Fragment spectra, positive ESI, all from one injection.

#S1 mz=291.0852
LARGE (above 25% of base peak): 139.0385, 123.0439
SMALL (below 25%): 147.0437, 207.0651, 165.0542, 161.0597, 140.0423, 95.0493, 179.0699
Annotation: [M+H]+, C15H14O6, Oc1cc(O)c2c(c1)OC(c1ccc(O)c(O)c1)C(O)C2, epicatechin [level 2] The spectrum does not separate it from 3`,4,4`,5,7-Pentahydroxyflavan (Oc1cc(O)c2c(c1)OC(c1ccc(O)c(O)c1)CC2O). RT 441 s.
Peak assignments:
- 207.0651 C11H11O4+ (loss of C4H4O2)
- 179.0699 C10H11O3+
- 165.0542 C9H9O3+
- 161.0597 C10H9O2+
- 147.0437 C9H7O2+
- 139.0385 C7H7O3+
- 123.0439 C7H7O2+
- 95.0493 C6H7O+

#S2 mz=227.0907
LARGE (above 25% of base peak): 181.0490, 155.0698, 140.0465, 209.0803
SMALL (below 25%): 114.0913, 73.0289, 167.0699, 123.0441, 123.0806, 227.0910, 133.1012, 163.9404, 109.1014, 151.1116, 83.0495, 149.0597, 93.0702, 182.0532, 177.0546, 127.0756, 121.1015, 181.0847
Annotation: Likely formula C11H14O5 ([M+H]+, ion C11H15O5+). RT 441 s.
Peak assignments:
- 227.0910 C11H15O5+ (precursor)
- 209.0803 C11H13O4+ (loss of H2O)
- 181.0847 C10H13O3+ (loss of CH2O2)
- 181.0490 C9H9O4+ (loss of C2H6O)
- 177.0546 C10H9O3+ (loss of CH6O2)
- 167.0699 C9H11O3+ (loss of C2H4O2)
- 155.0698 C8H11O3+ (loss of C3H4O2)
- 149.0597 C9H9O2+ (loss of C2H6O3)
- 140.0465 C7H8O3+•
- 127.0756 C7H11O2+
- 123.0806 C8H11O+
- 123.0441 C7H7O2+
- 121.1015 C9H13+
- 109.1014 C8H13+
- 93.0702 C7H9+
- 83.0495 C5H7O+
- 73.0289 C3H5O2+
Possible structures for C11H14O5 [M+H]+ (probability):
- COc1cc(C(=O)CCO)cc(OC)c1O 0.40
- other 0.60

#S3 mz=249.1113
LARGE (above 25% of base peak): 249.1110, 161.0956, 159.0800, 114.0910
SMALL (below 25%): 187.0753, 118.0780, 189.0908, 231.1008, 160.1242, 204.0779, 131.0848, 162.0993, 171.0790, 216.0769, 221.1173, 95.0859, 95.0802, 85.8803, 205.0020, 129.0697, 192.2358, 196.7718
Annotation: The ion is C14H17O4+. RT 449 s.
Peak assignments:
- 249.1110 C14H17O4+ (precursor)
- 231.1008 C14H15O3+ (loss of H2O)
- 221.1173 C13H17O3+ (loss of CO)
- 204.0779 C12H12O3+•
- 189.0908 C12H13O2+ (loss of C2H4O2)
- 187.0753 C12H11O2+ (loss of C2H6O2)
- 161.0956 C11H13O+ (loss of C3H4O3)
- 160.1242 C12H16+•
- 159.0800 C11H11O+ (loss of C3H6O3)
- 131.0848 C10H11+
- 129.0697 C10H9+
- 118.0780 C9H10+•
- 95.0859 C7H11+

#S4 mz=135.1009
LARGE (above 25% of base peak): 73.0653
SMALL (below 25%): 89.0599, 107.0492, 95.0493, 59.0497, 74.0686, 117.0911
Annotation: The ion is C6H15O3+. Likely class: Organooxygen compounds. RT 450 s.
Peak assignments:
- 89.0599 C4H9O2+ (loss of C2H6O)
- 73.0653 C4H9O+ (loss of C2H6O2)
- 59.0497 C3H7O+ (loss of C3H8O2)

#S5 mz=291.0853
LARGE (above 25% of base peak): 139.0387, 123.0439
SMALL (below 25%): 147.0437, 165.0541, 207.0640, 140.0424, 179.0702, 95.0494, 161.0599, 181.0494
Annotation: Level 2: epicatechin | C15H14O6 | [M+H]+ | Oc1cc(O)c2c(c1)OC(c1ccc(O)c(O)c1)C(O)C2 Alternative with the same formula: 3`,4,4`,5,7-Pentahydroxyflavan (Oc1cc(O)c2c(c1)OC(c1ccc(O)c(O)c1)CC2O). RT 451 s.
Peak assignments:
- 207.0640 C11H11O4+ (loss of C4H4O2)
- 181.0494 C9H9O4+
- 179.0702 C10H11O3+
- 165.0541 C9H9O3+
- 161.0599 C10H9O2+
- 147.0437 C9H7O2+
- 139.0387 C7H7O3+
- 123.0439 C7H7O2+
- 95.0494 C6H7O+

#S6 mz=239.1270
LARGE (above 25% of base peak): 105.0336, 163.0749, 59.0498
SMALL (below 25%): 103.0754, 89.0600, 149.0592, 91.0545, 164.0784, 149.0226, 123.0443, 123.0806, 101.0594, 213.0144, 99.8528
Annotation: Likely formula C13H18O4 ([M+H]+, ion C13H19O4+). RT 452 s.
Peak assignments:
- 163.0749 C10H11O2+ (loss of C3H8O2)
- 149.0592 C9H9O2+ (loss of C4H10O2)
- 105.0336 C7H5O+
- 103.0754 C5H11O2+
- 89.0600 C4H9O2+
- 59.0498 C3H7O+
Possible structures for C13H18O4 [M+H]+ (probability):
- 2-[2-(2-methoxyethoxy)ethoxy]-1-phenylethanone, COCCOCCOCC(=O)c1ccccc1 0.14
- 1-(2-hydroxypropoxy)propan-2-yl benzoate, CC(O)COCC(C)OC(=O)c1ccccc1 0.09
- other 0.77

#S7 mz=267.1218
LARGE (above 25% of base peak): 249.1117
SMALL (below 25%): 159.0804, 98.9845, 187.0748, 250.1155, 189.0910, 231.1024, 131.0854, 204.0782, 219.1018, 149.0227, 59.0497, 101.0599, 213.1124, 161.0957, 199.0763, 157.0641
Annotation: Likely formula C14H18O5 ([M+H]+, ion C14H19O5+). RT 452 s.
Peak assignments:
- 249.1117 C14H17O4+ (loss of H2O)
- 231.1024 C14H15O3+ (loss of 2 H2O)
- 219.1018 C13H15O3+ (loss of CH4O2)
- 189.0910 C12H13O2+ (loss of C2H6O3)
- 187.0748 C12H11O2+ (loss of C2H8O3)
- 159.0804 C11H11O+
- 131.0854 C10H11+

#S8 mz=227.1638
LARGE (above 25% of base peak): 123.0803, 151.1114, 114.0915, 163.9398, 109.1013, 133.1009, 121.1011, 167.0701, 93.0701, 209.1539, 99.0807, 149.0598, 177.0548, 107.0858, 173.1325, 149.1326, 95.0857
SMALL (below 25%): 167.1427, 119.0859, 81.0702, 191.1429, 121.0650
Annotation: Likely formula C13H22O3 ([M+H]+, ion C13H23O3+). RT 454 s.
Peak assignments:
- 209.1539 C13H21O2+ (loss of H2O)
- 191.1429 C13H19O+ (loss of 2 H2O)
- 173.1325 C13H17+ (loss of 3 H2O)
- 167.1427 C11H19O+ (loss of C2H4O2)
- 151.1114 C10H15O+ (loss of C3H8O2)
- 149.1326 C11H17+ (loss of C2H6O3)
- 133.1009 C10H13+ (loss of C3H10O3)
- 123.0803 C8H11O+
- 121.1011 C9H13+
- 121.0650 C8H9O+
- 119.0859 C9H11+
- 109.1013 C8H13+
- 107.0858 C8H11+
- 99.0807 C6H11O+
- 95.0857 C7H11+
- 93.0701 C7H9+
- 81.0702 C6H9+

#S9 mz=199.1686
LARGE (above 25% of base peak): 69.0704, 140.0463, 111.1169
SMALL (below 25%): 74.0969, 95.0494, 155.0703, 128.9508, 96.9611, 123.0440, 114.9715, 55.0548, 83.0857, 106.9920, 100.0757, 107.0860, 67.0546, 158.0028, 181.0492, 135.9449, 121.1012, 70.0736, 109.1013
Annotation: Likely formula C12H22O2 ([M+H]+, ion C12H23O2+). RT 456 s.
Peak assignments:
- 111.1169 C8H15+ (loss of C4H8O2)
- 107.0860 C8H11+ (loss of C4H12O2)
- 95.0494 C6H7O+
- 83.0857 C6H11+
- 69.0704 C5H9+
- 67.0546 C5H7+
- 55.0548 C4H7+

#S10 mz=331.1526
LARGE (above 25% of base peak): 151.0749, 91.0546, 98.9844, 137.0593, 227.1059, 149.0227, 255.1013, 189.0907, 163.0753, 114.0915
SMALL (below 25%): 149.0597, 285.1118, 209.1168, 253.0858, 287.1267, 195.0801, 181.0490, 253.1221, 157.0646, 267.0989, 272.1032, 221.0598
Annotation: Likely formula C19H22O5 ([M+H]+, ion C19H23O5+). RT 456 s.
Peak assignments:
- 287.1267 C17H19O4+ (loss of C2H4O)
- 285.1118 C17H17O4+ (loss of C2H6O)
- 255.1013 C16H15O3+ (loss of C3H8O2)
- 253.1221 C17H17O2+ (loss of C2H6O3)
- 253.0858 C16H13O3+ (loss of C3H10O2)
- 227.1059 C15H15O2+
- 209.1168 C12H17O3+
- 195.0801 C14H11O+
- 189.0907 C12H13O2+
- 181.0490 C9H9O4+
- 163.0753 C10H11O2+
- 157.0646 C11H9O+
- 151.0749 C9H11O2+
- 149.0597 C9H9O2+
- 149.0227 C8H5O3+
- 137.0593 C8H9O2+
- 91.0546 C7H7+

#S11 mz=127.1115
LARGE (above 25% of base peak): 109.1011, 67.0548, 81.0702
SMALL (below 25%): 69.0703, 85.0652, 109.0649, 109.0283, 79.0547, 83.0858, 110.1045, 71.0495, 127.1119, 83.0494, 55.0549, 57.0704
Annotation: The ion is C8H15O+. RT 463 s.
Peak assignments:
- 127.1119 C8H15O+ (precursor)
- 109.1011 C8H13+ (loss of H2O)
- 85.0652 C5H9O+ (loss of C3H6)
- 83.0858 C6H11+ (loss of C2H4O)
- 81.0702 C6H9+ (loss of C2H6O)
- 79.0547 C6H7+ (loss of C2H8O)
- 71.0495 C4H7O+ (loss of C4H8)
- 69.0703 C5H9+ (loss of C3H6O)
- 67.0548 C5H7+ (loss of C3H8O)

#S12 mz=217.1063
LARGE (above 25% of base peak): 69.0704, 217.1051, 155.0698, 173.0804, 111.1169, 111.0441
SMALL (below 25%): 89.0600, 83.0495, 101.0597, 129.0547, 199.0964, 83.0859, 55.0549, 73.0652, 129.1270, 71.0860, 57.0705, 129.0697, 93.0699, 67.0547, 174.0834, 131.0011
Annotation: Formula C9H14N4O ([M+Na]+), rings plus double bonds: 5. No structure assigned. RT 463 s.
Peak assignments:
- 217.1051 C9H14N4NaO+ (precursor)
- 173.0804 C7H10N4Na+ (loss of C2H4O)
- 129.0547 C7H8NNa+•
- 83.0859 C6H11+
- 83.0495 C5H7O+
- 73.0652 C4H9O+
- 69.0704 C5H9+
- 55.0549 C4H7+

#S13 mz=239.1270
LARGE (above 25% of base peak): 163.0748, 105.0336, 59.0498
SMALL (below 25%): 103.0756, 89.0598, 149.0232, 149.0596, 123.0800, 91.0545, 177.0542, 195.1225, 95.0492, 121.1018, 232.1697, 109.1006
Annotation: Likely formula C13H18O4 ([M+H]+, ion C13H19O4+). RT 464 s.
Peak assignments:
- 163.0748 C10H11O2+ (loss of C3H8O2)
- 149.0596 C9H9O2+ (loss of C4H10O2)
- 123.0800 C8H11O+
- 105.0336 C7H5O+
- 103.0756 C5H11O2+
- 91.0545 C7H7+
- 89.0598 C4H9O2+
- 59.0498 C3H7O+
Possible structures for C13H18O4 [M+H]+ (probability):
- 2-[2-(2-methoxyethoxy)ethoxy]-1-phenylethanone, COCCOCCOCC(=O)c1ccccc1 0.14
- 1-(2-hydroxypropoxy)propan-2-yl benzoate, CC(O)COCC(C)OC(=O)c1ccccc1 0.09
- other 0.77

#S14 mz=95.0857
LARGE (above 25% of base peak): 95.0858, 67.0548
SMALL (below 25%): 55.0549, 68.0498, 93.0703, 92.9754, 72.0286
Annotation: The ion is C7H11+. May be an in-source fragment. RT 466 s.
Peak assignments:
- 95.0858 C7H11+ (precursor)
- 67.0548 C5H7+ (loss of C2H4)
- 55.0549 C4H7+ (loss of C3H4)

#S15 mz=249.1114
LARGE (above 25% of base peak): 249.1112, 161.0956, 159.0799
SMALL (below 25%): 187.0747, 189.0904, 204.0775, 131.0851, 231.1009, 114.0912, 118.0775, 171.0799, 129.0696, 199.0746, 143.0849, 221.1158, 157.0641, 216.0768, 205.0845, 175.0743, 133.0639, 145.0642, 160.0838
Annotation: The ion is C14H17O4+. RT 470 s.
Peak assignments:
- 249.1112 C14H17O4+ (precursor)
- 231.1009 C14H15O3+ (loss of H2O)
- 221.1158 C13H17O3+ (loss of CO)
- 205.0845 C12H13O3+ (loss of C2H4O)
- 204.0775 C12H12O3+•
- 199.0746 C13H11O2+ (loss of CH6O2)
- 189.0904 C12H13O2+ (loss of C2H4O2)
- 187.0747 C12H11O2+ (loss of C2H6O2)
- 175.0743 C11H11O2+ (loss of C3H6O2)
- 171.0799 C12H11O+ (loss of C2H6O3)
- 161.0956 C11H13O+ (loss of C3H4O3)
- 159.0799 C11H11O+ (loss of C3H6O3)
- 157.0641 C11H9O+ (loss of C3H8O3)
- 145.0642 C10H9O+
- 143.0849 C11H11+
- 133.0639 C9H9O+
- 131.0851 C10H11+
- 129.0696 C10H9+
- 118.0775 C9H10+•

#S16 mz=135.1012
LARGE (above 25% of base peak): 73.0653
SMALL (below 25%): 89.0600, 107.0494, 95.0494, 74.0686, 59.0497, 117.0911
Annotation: The ion is C6H15O3+. RT 471 s.
Peak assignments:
- 89.0600 C4H9O2+ (loss of C2H6O)
- 73.0653 C4H9O+ (loss of C2H6O2)

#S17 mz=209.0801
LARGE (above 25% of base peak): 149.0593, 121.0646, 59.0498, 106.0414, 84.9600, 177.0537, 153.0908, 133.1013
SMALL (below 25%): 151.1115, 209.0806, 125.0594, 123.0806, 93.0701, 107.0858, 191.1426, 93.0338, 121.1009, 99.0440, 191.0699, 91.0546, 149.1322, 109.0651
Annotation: The ion is C11H13O4+. RT 472 s.
Peak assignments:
- 209.0806 C11H13O4+ (precursor)
- 191.0699 C11H11O3+ (loss of H2O)
- 177.0537 C10H9O3+ (loss of CH4O)
- 153.0908 C9H13O2+ (loss of C2O2)
- 149.0593 C9H9O2+ (loss of C2H4O2)
- 125.0594 C7H9O2+ (loss of C4H4O2)
- 123.0806 C8H11O+ (loss of C3H2O3)
- 121.1009 C9H13+ (loss of C2O4)
- 121.0646 C8H9O+ (loss of C3H4O3)
- 109.0651 C7H9O+
- 107.0858 C8H11+
- 106.0414 C7H6O+•
- 99.0440 C5H7O2+
- 93.0701 C7H9+
- 93.0338 C6H5O+
- 91.0546 C7H7+
- 59.0498 C3H7O+

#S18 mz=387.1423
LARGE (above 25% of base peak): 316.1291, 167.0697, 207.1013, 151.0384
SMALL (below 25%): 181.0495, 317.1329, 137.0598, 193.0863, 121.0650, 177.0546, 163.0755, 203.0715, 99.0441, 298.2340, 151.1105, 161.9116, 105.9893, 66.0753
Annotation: The ion is C21H23O7+. RT 472 s.
Peak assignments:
- 316.1291 C18H20O5+•
- 207.1013 C12H15O3+
- 193.0863 C11H13O3+
- 181.0495 C9H9O4+
- 177.0546 C10H9O3+
- 167.0697 C9H11O3+
- 163.0755 C10H11O2+
- 151.0384 C8H7O3+
- 137.0598 C8H9O2+
- 121.0650 C8H9O+
- 99.0441 C5H7O2+

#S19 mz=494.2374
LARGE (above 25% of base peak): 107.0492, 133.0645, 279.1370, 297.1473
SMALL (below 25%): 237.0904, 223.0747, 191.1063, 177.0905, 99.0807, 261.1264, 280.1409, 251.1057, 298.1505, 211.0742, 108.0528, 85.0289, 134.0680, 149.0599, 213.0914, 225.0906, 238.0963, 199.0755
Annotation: Likely formula C25H32O9 ([M+NH4]+, ion C25H36NO9+). RT 473 s.
Peak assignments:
- 297.1473 C19H21O3+
- 261.1264 C19H17O+
- 251.1057 C17H15O2+
- 237.0904 C16H13O2+
- 223.0747 C15H11O2+
- 211.0742 C14H11O2+
- 191.1063 C12H15O2+
- 177.0905 C11H13O2+
- 133.0645 C9H9O+
- 107.0492 C7H7O+
- 99.0807 C6H11O+
- 85.0289 C4H5O2+
Possible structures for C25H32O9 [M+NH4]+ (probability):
- O=C(CCc1ccc(O)cc1)CC(CCc1ccc(O)cc1)OC1OC(CO)C(O)C(O)C1O 0.30
- other 0.70

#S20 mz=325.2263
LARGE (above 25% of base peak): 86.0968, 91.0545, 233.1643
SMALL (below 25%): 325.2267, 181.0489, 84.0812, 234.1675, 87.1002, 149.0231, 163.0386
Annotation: Putatively Denatonium (C21H29N2O, [M]+): CC[N+](CC)(CC(=O)Nc1c(C)cccc1C)Cc1ccccc1. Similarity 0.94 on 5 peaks. RT 473 s.
Peak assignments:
- 325.2267 C21H29N2O+ (precursor)
- 233.1643 C14H21N2O+ (loss of C7H8)
- 91.0545 C7H7+ benzyl/tropylium
- 86.0968 C5H12N+
- 84.0812 C5H10N+

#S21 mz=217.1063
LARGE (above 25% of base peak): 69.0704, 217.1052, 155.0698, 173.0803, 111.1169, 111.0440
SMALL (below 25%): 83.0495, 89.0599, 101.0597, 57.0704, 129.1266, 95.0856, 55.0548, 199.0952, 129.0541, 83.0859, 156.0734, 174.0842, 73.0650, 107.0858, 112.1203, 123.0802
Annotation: C9H14N4NaO+ fits the precursor and fragments; [M+Na]+ of C9H14N4O. Structure not assigned. RT 474 s.
Peak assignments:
- 217.1052 C9H14N4NaO+ (precursor)
- 199.0952 C9H12N4Na+ (loss of H2O)
- 173.0803 C7H10N4Na+ (loss of C2H4O)
- 95.0856 C7H11+
- 83.0859 C6H11+
- 83.0495 C5H7O+
- 69.0704 C5H9+
- 57.0704 C4H9+
- 55.0548 C4H7+

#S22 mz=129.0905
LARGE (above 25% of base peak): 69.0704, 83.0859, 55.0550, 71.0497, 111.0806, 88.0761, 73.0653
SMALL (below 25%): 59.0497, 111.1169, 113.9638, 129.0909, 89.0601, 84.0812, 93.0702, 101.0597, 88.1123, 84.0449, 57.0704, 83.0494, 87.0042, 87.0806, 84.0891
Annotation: Likely formula C7H12O2 ([M+H]+, ion C7H13O2+). RT 474 s.
Peak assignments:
- 129.0909 C7H13O2+ (precursor)
- 111.0806 C7H11O+ (loss of H2O)
- 101.0597 C5H9O2+ (loss of C2H4)
- 93.0702 C7H9+ (loss of 2 H2O)
- 87.0806 C5H11O+ (loss of C2H2O)
- 83.0859 C6H11+ (loss of CH2O2)
- 83.0494 C5H7O+ (loss of C2H6O)
- 73.0653 C4H9O+ (loss of C3H4O)
- 71.0497 C4H7O+ (loss of C3H6O)
- 69.0704 C5H9+ (loss of C2H4O2)
- 59.0497 C3H7O+ (loss of C4H6O)
- 57.0704 C4H9+ (loss of C3H4O2)
- 55.0550 C4H7+ (loss of C3H6O2)

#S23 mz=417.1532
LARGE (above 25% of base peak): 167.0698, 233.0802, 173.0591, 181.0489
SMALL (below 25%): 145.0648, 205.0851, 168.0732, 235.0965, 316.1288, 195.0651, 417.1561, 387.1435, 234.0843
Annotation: The ion is C22H25O8+. RT 477 s.
Peak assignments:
- 417.1561 C22H25O8+ (precursor)
- 235.0965 C13H15O4+
- 233.0802 C13H13O4+
- 205.0851 C12H13O3+
- 181.0489 C9H9O4+
- 173.0591 C11H9O2+
- 167.0698 C9H11O3+
- 145.0648 C10H9O+
Possible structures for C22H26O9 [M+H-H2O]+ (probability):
- Ciwujiatone, COc1cc(C(=O)C2COC(c3cc(OC)c(O)c(OC)c3)C2CO)cc(OC)c1O 0.34
- other 0.66

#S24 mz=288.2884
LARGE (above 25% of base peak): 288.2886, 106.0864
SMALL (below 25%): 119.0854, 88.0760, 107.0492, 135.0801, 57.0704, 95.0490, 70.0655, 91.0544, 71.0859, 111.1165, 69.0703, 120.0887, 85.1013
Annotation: The ion is C17H38NO2+. RT 479 s.
Peak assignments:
- 288.2886 C17H38NO2+ (precursor)
- 111.1165 C8H15+
- 106.0864 C4H12NO2+
- 88.0760 C4H10NO+
- 71.0859 C5H11+
- 70.0655 C4H8N+
- 69.0703 C5H9+
- 57.0704 C4H9+

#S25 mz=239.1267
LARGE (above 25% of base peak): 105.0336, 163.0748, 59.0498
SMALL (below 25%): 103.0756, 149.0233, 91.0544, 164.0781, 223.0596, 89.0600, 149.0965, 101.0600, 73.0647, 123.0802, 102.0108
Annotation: Likely formula C13H18O4 ([M+H]+, ion C13H19O4+). RT 479 s.
Peak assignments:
- 163.0748 C10H11O2+ (loss of C3H8O2)
- 105.0336 C7H5O+
- 103.0756 C5H11O2+
- 91.0544 C7H7+
- 89.0600 C4H9O2+
- 59.0498 C3H7O+
Possible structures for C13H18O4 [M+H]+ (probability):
- 2-[2-(2-methoxyethoxy)ethoxy]-1-phenylethanone, COCCOCCOCC(=O)c1ccccc1 0.14
- 1-(2-hydroxypropoxy)propan-2-yl benzoate, CC(O)COCC(C)OC(=O)c1ccccc1 0.09
- other 0.77

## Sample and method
The study covers: Bacteria, Fungi
Mass spectrometer: Q Exactive Plus
Study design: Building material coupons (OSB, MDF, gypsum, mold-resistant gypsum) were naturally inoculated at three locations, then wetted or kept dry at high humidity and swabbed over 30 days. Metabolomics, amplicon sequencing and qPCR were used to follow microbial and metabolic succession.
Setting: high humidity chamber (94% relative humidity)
Material: building material coupon swab
Data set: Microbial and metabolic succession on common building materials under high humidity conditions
